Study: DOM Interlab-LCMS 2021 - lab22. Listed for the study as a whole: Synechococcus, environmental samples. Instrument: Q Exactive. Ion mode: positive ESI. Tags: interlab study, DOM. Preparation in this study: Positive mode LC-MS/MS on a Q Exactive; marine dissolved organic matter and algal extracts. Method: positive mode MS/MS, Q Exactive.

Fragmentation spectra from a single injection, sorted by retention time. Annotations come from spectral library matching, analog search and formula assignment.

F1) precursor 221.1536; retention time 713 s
Vs, >50%: 175.148 [C13H19+], 221.154 [precursor]
S, 20-50%: 95.086 [C7H11+], 105.070 [C8H9+], 119.086 [C9H11+], 123.081 [C8H11O+], 133.101 [C10H13+], 185.133 [C14H17+], 193.159 [C13H21O+], 203.143 [C14H19O+]
Identity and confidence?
The ion is C14H21O2+.

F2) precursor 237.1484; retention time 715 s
Vs, >50%: 237.149 [precursor]
S, 20-50%: 81.070 [C6H9+], 95.086 [C7H11+], 97.065 [C6H9O+], 107.086 [C8H11+], 121.101 [C9H13+], 125.060 [C7H9O2+], 167.143 [C11H19O+], 201.127 [C14H17O+], 219.138 [C14H19O2+]
Which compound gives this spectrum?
The ion is C14H21O3+. Possibly formed in the source.

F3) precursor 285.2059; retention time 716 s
Vs, >50%: 235.169 [C15H23O2+], 253.180 [C15H25O3+]
S, 20-50%: 81.070 [C6H9+], 95.086 [C7H11+], 119.086 [C9H11+], 133.101 [C10H13+], 225.128, 240.232
M, 5-20%: 123.081 [C8H11O+], 197.133 [C15H17+]
Which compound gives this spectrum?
Ion C16H29O4+, likely [M+H]+ of C16H28O4; structure open.

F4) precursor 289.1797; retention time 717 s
Vs, >50%: 243.175 [C17H23O+], 271.169 [C18H23O2+], 289.180 [precursor]
S, 20-50%: 145.101 [C11H13+], 229.122 [C15H17O2+]
M, 5-20%: 95.086 [C7H11+], 109.101 [C8H13+], 121.101 [C9H13+], 133.101 [C10H13+], 257.117
What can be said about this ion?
The ion is C18H25O3+.

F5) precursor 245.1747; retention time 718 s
Vs, >50%: 83.086 [C6H11+], 163.148 [C12H19+], 181.159 [C12H21O+], 245.175 [precursor]
S, 20-50%: 81.070 [C6H9+], 95.086 [C7H11+], 97.101 [C7H13+], 107.086 [C8H11+], 121.101 [C9H13+], 173.133 [C13H17+]
Best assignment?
Level 2: Brassylic acid | C13H24O4 | [M+H]+ | O=C(O)CCCCCCCCCCCC(=O)O Chain, branch and double-bond positions are not determined.

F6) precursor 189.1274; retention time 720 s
Vs, >50%: 171.117 [C13H15+], 189.128 [precursor]
S, 20-50%: 156.094 [C12H12+•]
M, 5-20%: 105.070 [C8H9+], 119.086 [C9H11+], 133.101 [C10H13+], 145.101 [C11H13+], 147.117 [C11H15+], 159.117 [C12H15+], 174.104
Annotation?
The ion is C13H17O+.

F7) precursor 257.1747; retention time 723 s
Vs, >50%: 175.148 [C13H19+], 257.175 [precursor]
S, 20-50%: 93.070 [C7H9+], 95.086 [C7H11+], 109.101 [C8H13+], 119.086 [C9H11+], 137.096 [C9H13O+], 193.159 [C13H21O+], 203.143 [C14H19O+], 221.154 [C14H21O2+]
Which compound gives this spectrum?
The ion is C14H25O4+.

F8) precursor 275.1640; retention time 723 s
Vs, >50%: 275.164 [precursor]
S, 20-50%: 149.096 [C10H13O+], 215.143 [C15H19O+], 229.159 [C16H21O+], 233.154 [C15H21O2+], 257.153 [C17H21O2+]
M, 5-20%: 107.086 [C8H11+], 145.102 [C11H13+], 187.149 [C14H19+], 201.128 [C14H17O+]
Annotation?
The ion is C17H23O3+.
